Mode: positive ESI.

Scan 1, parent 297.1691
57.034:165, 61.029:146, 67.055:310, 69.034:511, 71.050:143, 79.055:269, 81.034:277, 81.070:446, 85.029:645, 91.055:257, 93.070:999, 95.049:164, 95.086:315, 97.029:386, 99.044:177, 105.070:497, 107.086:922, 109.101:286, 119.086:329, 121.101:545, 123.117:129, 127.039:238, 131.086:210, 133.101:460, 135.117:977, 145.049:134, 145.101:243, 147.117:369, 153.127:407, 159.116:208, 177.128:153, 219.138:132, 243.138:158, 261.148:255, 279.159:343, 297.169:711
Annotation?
The ion is C16H25O5+. Confidence 1.00. CE 27.5.
Assigned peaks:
  297.169 precursor
  279.159 C16H23O4+ (H2O lost)
  261.148 C16H21O3+ (2 H2O lost)
  243.138 C16H19O2+ (3 H2O lost)
  219.138 C14H19O2+ (C2H6O3 lost)
  177.128 C12H17O+ (C4H8O4 lost)
  159.116 C12H15+ (C4H10O5 lost)
  153.127 C10H17O+ (C6H8O4 lost)
  147.117 C11H15+ (C5H10O5 lost)
  145.101 C11H13+ (C5H12O5 lost)
  145.049 C6H9O4+ (C10H16O lost)
  135.117 C10H15+ (C6H10O5 lost)
  133.101 C10H13+ (C6H12O5 lost)
  131.086 C10H11+ (C6H14O5 lost)
  127.039 C6H7O3+ (C10H18O2 lost)
  123.117 C9H15+ (C7H10O5 lost)
  121.101 C9H13+ (C7H12O5 lost)
  119.086 C9H11+ (C7H14O5 lost)
  109.101 C8H13+ (C8H12O5 lost)
  107.086 C8H11+ (C8H14O5 lost)
  105.070 C8H9+ (C8H16O5 lost)
  99.044 C5H7O2+ (C11H18O3 lost)
  97.029 C5H5O2+
  95.086 C7H11+
  95.049 C6H7O+
  93.070 C7H9+
  91.055 C7H7+
  85.029 C4H5O2+
  81.070 C6H9+
  81.034 C5H5O+
  79.055 C6H7+
  71.050 C4H7O+
  69.034 C4H5O+
  67.055 C5H7+
  61.029 C2H5O2+
  57.034 C3H5O+

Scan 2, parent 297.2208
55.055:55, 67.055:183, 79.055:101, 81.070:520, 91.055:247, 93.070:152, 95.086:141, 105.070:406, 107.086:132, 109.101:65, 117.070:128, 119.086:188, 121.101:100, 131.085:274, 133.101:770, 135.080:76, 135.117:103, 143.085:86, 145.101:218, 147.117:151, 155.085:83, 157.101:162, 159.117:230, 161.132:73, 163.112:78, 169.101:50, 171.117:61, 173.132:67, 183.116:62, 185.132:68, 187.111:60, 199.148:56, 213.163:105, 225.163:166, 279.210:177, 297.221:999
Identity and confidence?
Best ion formula, uncertain: C21H29O+. Confidence 0.77. CE 27.5.
Assigned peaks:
  297.221 precursor
  279.210 C21H27+ (H2O lost)
  225.163 C17H21+ (C4H8O lost)
  213.163 C16H21+ (C5H8O lost)
  199.148 C15H19+ (C6H10O lost)
  187.111 C13H15O+ (C8H14 lost)
  185.132 C14H17+ (C7H12O lost)
  183.116 C14H15+ (C7H14O lost)
  173.132 C13H17+ (C8H12O lost)
  171.117 C13H15+ (C8H14O lost)
  169.101 C13H13+ (C8H16O lost)
  163.112 C11H15O+ (C10H14 lost)
  161.132 C12H17+ (C9H12O lost)
  159.117 C12H15+ (C9H14O lost)
  157.101 C12H13+ (C9H16O lost)
  155.085 C12H11+ (C9H18O lost)
  147.117 C11H15+ (C10H14O lost)
  145.101 C11H13+ (C10H16O lost)
  143.085 C11H11+ (C10H18O lost)
  135.117 C10H15+ (C11H14O lost)
  135.080 C9H11O+ (C12H18 lost)
  133.101 C10H13+ (C11H16O lost)
  131.085 C10H11+ (C11H18O lost)
  121.101 C9H13+ (C12H16O lost)
  119.086 C9H11+ (C12H18O lost)
  117.070 C9H9+ (C12H20O lost)
  109.101 C8H13+ (C13H16O lost)
  107.086 C8H11+ (C13H18O lost)
  105.070 C8H9+ (C13H20O lost)
  95.086 C7H11+
  93.070 C7H9+
  91.055 C7H7+
  81.070 C6H9+
  79.055 C6H7+
  67.055 C5H7+
  55.055 C4H7+
Possible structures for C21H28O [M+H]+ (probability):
  C#CC1(O)CCC2C3CC=C4C=CCCC4C3CCC21CC, p=0.11
  something else, p=0.89

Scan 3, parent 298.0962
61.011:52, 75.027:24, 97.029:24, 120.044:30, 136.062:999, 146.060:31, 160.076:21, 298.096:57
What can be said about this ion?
Neutral formula C11H15N5O3S ([M+H]+); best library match 5'-methylthioadenosine, SMILES CSCC1OC(n2cnc3c(N)ncnc32)C(O)C1O. CE 27.5.
Assigned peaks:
  298.096 precursor
  136.062 C5H6N5+ protonated adenine
  97.029 C5H5O2+
  75.027 C3H7S+
  61.011 C2H5S+

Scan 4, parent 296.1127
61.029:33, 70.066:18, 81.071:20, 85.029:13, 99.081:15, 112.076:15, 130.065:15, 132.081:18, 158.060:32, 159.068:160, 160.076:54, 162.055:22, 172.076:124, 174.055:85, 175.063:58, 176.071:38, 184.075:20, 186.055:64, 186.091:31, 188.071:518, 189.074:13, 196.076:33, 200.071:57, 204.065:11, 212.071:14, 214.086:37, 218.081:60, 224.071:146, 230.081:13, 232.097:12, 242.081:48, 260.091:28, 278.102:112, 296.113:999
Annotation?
C14H18NO6+; most likely C14H17NO6 as [M+H]+. No structure assigned. Confidence 0.99. CE 27.5.
Assigned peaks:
  296.113 precursor
  278.102 C14H16NO5+ (H2O lost)
  260.091 C14H14NO4+ (2 H2O lost)
  242.081 C14H12NO3+ (3 H2O lost)
  224.071 C14H10NO2+ (H8O4 lost)
  218.081 C12H12NO3+ (C2H6O3 lost)
  214.086 C13H12NO2+ (CH6O4 lost)
  200.071 C12H10NO2+ (C2H8O4 lost)
  196.076 C13H10NO+ (CH8O5 lost)
  188.071 C11H10NO2+ (C3H8O4 lost)
  186.091 C12H12NO+ (C2H6O5 lost)
  186.055 C11H8NO2+ (C3H10O4 lost)
  176.071 C10H10NO2+ (C4H8O4 lost)
  175.063 C10H9NO2+•
  174.055 C10H8NO2+ (C4H10O4 lost)
  172.076 C11H10NO+ (C3H8O5 lost)
  162.055 C9H8NO2+ (C5H10O4 lost)
  160.076 C10H10NO+ (C4H8O5 lost)
  159.068 C10H9NO+•
  158.060 C10H8NO+ (C4H10O5 lost)
  61.029 C2H5O2+

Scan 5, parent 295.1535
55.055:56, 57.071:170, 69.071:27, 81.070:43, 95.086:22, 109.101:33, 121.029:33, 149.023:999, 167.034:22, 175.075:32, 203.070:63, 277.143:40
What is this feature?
C16H23O5+; most likely C16H22O5 as [M+H]+. No structure assigned. Likely class: Benzene and substituted derivatives. Confidence 0.99. CE 27.5.
Assigned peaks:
  277.143 C16H21O4+ (H2O lost)
  149.023 C8H5O3+ (C8H18O2 lost)
  81.070 C6H9+
  57.071 C4H9+
  55.055 C4H7+

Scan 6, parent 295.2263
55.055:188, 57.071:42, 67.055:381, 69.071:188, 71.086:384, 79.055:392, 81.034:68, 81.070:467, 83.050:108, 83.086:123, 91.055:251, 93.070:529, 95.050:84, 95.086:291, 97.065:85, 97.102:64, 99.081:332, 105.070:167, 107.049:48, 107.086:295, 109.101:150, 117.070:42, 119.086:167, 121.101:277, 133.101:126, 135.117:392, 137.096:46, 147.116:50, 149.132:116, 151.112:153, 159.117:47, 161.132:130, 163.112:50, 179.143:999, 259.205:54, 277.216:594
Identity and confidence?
C18H31O3+; most likely C18H30O3 as [M+H]+. No structure assigned. Confidence 0.92. CE 27.5.
Assigned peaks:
  277.216 C18H29O2+ (H2O lost)
  259.205 C18H27O+ (2 H2O lost)
  179.143 C12H19O+ (C6H12O2 lost)
  163.112 C11H15O+ (C7H16O2 lost)
  161.132 C12H17+ (C6H14O3 lost)
  159.117 C12H15+ (C6H16O3 lost)
  151.112 C10H15O+ (C8H16O2 lost)
  149.132 C11H17+ (C7H14O3 lost)
  147.116 C11H15+ (C7H16O3 lost)
  137.096 C9H13O+ (C9H18O2 lost)
  135.117 C10H15+ (C8H16O3 lost)
  133.101 C10H13+ (C8H18O3 lost)
  121.101 C9H13+ (C9H18O3 lost)
  119.086 C9H11+ (C9H20O3 lost)
  117.070 C9H9+ (C9H22O3 lost)
  109.101 C8H13+ (C10H18O3 lost)
  107.086 C8H11+ (C10H20O3 lost)
  107.049 C7H7O+ (C11H24O2 lost)
  105.070 C8H9+ (C10H22O3 lost)
  99.081 C6H11O+ (C12H20O2 lost)
  97.102 C7H13+ (C11H18O3 lost)
  97.065 C6H9O+ (C12H22O2 lost)
  95.086 C7H11+
  95.050 C6H7O+
  93.070 C7H9+
  91.055 C7H7+
  83.086 C6H11+
  83.050 C5H7O+
  81.070 C6H9+
  81.034 C5H5O+
  79.055 C6H7+
  71.086 C5H11+
  69.071 C5H9+
  67.055 C5H7+
  57.071 C4H9+
  55.055 C4H7+

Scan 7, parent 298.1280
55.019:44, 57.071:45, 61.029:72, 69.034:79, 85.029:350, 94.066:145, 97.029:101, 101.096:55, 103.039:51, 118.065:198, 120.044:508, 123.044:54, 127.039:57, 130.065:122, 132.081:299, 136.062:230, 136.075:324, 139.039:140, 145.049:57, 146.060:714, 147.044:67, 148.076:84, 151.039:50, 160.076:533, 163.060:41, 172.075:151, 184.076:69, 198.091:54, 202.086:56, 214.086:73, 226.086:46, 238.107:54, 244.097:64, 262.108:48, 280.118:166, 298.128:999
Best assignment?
C14H20NO6+; most likely C14H19NO6 as [M+H]+. No structure assigned. Confidence 0.83. CE 27.5.
Assigned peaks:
  298.128 precursor
  280.118 C14H18NO5+ (H2O lost)
  262.108 C14H16NO4+ (2 H2O lost)
  244.097 C14H14NO3+ (3 H2O lost)
  238.107 C12H16NO4+ (C2H4O2 lost)
  226.086 C14H12NO2+ (H8O4 lost)
  214.086 C13H12NO2+ (CH8O4 lost)
  202.086 C12H12NO2+ (C2H8O4 lost)
  198.091 C13H12NO+ (CH8O5 lost)
  184.076 C12H10NO+ (C2H10O5 lost)
  172.075 C11H10NO+ (C3H10O5 lost)
  163.060 C6H11O5+ (C8H9NO lost)
  160.076 C10H10NO+ (C4H10O5 lost)
  151.039 C8H7O3+ (C6H13NO3 lost)
  148.076 C9H10NO+ (C5H10O5 lost)
  147.044 C9H7O2+ (C5H13NO4 lost)
  146.060 C9H8NO+ (C5H12O5 lost)
  145.049 C6H9O4+ (C8H11NO2 lost)
  139.039 C7H7O3+ (C7H13NO3 lost)
  136.075 C8H10NO+ (C6H10O5 lost)
  132.081 C9H10N+ (C5H10O6 lost)
  130.065 C9H8N+ (C5H12O6 lost)
  127.039 C6H7O3+ (C8H13NO3 lost)
  123.044 C7H7O2+ (C7H13NO4 lost)
  120.044 C7H6NO+ (C7H14O5 lost)
  118.065 C8H8N+ (C6H12O6 lost)
  103.039 C4H7O3+ (C10H13NO3 lost)
  101.096 C6H13O+ (C8H7NO5 lost)
  97.029 C5H5O2+
  94.066 C6H8N+
  85.029 C4H5O2+
  69.034 C4H5O+
  61.029 C2H5O2+
  57.071 C4H9+
  55.019 C3H3O+
Possible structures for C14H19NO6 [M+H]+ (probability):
  Nc1ccccc1C(=O)CC1OC(CO)C(O)C(O)C1O (in silico), p=0.13
  N-(4-acetylphenyl)-beta-d-galactopyranosylamine, CC(=O)c1ccc(NC2OC(CO)C(O)C(O)C2O)cc1, p=0.04
  something else, p=0.83

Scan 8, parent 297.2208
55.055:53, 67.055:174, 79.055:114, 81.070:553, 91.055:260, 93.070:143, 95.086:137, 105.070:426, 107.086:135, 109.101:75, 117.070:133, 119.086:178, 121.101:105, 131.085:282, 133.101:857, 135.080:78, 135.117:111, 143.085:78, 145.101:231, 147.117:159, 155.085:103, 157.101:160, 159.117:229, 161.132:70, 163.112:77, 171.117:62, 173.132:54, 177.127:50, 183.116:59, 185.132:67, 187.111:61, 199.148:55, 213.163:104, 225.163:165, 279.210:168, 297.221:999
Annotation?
Best ion formula, uncertain: C21H29O+. Confidence 0.77. CE 27.5.
Assigned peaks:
  297.221 precursor
  279.210 C21H27+ (H2O lost)
  225.163 C17H21+ (C4H8O lost)
  213.163 C16H21+ (C5H8O lost)
  199.148 C15H19+ (C6H10O lost)
  187.111 C13H15O+ (C8H14 lost)
  185.132 C14H17+ (C7H12O lost)
  183.116 C14H15+ (C7H14O lost)
  177.127 C12H17O+ (C9H12 lost)
  173.132 C13H17+ (C8H12O lost)
  171.117 C13H15+ (C8H14O lost)
  163.112 C11H15O+ (C10H14 lost)
  161.132 C12H17+ (C9H12O lost)
  159.117 C12H15+ (C9H14O lost)
  157.101 C12H13+ (C9H16O lost)
  155.085 C12H11+ (C9H18O lost)
  147.117 C11H15+ (C10H14O lost)
  145.101 C11H13+ (C10H16O lost)
  143.085 C11H11+ (C10H18O lost)
  135.117 C10H15+ (C11H14O lost)
  135.080 C9H11O+ (C12H18 lost)
  133.101 C10H13+ (C11H16O lost)
  131.085 C10H11+ (C11H18O lost)
  121.101 C9H13+ (C12H16O lost)
  119.086 C9H11+ (C12H18O lost)
  117.070 C9H9+ (C12H20O lost)
  109.101 C8H13+ (C13H16O lost)
  107.086 C8H11+ (C13H18O lost)
  105.070 C8H9+ (C13H20O lost)
  95.086 C7H11+
  93.070 C7H9+
  91.055 C7H7+
  81.070 C6H9+
  79.055 C6H7+
  67.055 C5H7+
  55.055 C4H7+
Possible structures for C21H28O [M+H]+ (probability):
  C#CC1(O)CCC2C3CC=C4C=CCCC4C3CCC21CC, p=0.11
  something else, p=0.89

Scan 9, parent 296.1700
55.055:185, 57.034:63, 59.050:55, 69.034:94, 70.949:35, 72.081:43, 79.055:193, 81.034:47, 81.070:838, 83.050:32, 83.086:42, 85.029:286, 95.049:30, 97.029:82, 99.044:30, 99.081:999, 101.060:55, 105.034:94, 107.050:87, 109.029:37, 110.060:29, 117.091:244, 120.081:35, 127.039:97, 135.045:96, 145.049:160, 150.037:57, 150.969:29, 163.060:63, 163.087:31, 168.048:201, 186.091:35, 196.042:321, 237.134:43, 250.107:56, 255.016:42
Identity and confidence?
C12H26NO7+; most likely C12H22O7 as [M+NH4]+. No structure assigned. Confidence 0.94. CE 27.5.
Assigned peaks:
  237.134 C10H21O6+ (C2H5NO lost)
  163.060 C6H11O5+ (C6H15NO2 lost)
  145.049 C6H9O4+ (C6H17NO3 lost)
  135.045 C8H7O2+ (C4H19NO5 lost)
  127.039 C6H7O3+ (C6H19NO4 lost)
  117.091 C6H13O2+ (C6H13NO5 lost)
  107.050 C7H7O+ (C5H19NO6 lost)
  105.034 C7H5O+ (C5H21NO6 lost)
  101.060 C5H9O2+ (C7H17NO5 lost)
  99.081 C6H11O+ (C6H15NO6 lost)
  97.029 C5H5O2+ (C7H21NO5 lost)
  85.029 C4H5O2+
  83.086 C6H11+
  81.070 C6H9+
  81.034 C5H5O+
  79.055 C6H7+
  69.034 C4H5O+
  59.050 C3H7O+
  57.034 C3H5O+
  55.055 C4H7+

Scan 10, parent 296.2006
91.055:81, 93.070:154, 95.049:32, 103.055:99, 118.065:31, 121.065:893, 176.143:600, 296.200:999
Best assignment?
The ion is C20H26NO+. Confidence 0.99. CE 27.5.
Assigned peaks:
  296.200 precursor
  176.143 C12H18N+ (C8H8O lost)
  121.065 C8H9O+ (C12H17N lost)
  103.055 C8H7+ (C12H19NO lost)
  93.070 C7H9+
  91.055 C7H7+

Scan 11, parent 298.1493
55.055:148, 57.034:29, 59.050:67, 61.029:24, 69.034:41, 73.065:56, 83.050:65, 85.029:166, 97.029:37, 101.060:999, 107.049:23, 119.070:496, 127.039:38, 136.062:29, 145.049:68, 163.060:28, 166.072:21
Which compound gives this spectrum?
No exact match. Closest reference: Glucopyranoside, alpha-D-glucopyranosyl, 3-(2-methylpropanoate), CC(C)C(=O)OC1C(O)C(CO)OC(OC2OC(CO)C(O)C(O)C2O)C1O ([M+NH4]+ 430.1919), shifted by -132.0423 (-C5H8O4). That gives C11H20O8 ([M+NH4]+). Treat the relationship as a lead only. CE 27.5.
Assigned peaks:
  145.049 C6H9O4+ (C5H15NO4 lost)
  127.039 C6H7O3+ (C5H17NO5 lost)
  119.070 C5H11O3+ (C6H13NO5 lost)
  101.060 C5H9O2+ (C6H15NO6 lost)
  97.029 C5H5O2+
  85.029 C4H5O2+
  83.050 C5H7O+
  69.034 C4H5O+
  61.029 C2H5O2+
  57.034 C3H5O+

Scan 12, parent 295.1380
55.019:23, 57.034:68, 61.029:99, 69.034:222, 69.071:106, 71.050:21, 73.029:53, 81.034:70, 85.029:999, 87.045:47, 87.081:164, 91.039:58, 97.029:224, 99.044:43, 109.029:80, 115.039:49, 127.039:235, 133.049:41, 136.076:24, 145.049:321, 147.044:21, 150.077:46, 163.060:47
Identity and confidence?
C12H23O8+; most likely C12H22O8 as [M+H]+. No structure assigned. Confidence 0.98. CE 27.5.
Assigned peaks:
  163.060 C6H11O5+ (C6H12O3 lost)
  145.049 C6H9O4+ (C6H14O4 lost)
  133.049 C5H9O4+ (C7H14O4 lost)
  127.039 C6H7O3+ (C6H16O5 lost)
  115.039 C5H7O3+ (C7H16O5 lost)
  109.029 C6H5O2+ (C6H18O6 lost)
  99.044 C5H7O2+ (C7H16O6 lost)
  97.029 C5H5O2+ (C7H18O6 lost)
  91.039 C3H7O3+
  87.081 C5H11O+
  87.045 C4H7O2+
  85.029 C4H5O2+
  81.034 C5H5O+
  73.029 C3H5O2+
  69.071 C5H9+
  69.034 C4H5O+
  61.029 C2H5O2+
  57.034 C3H5O+
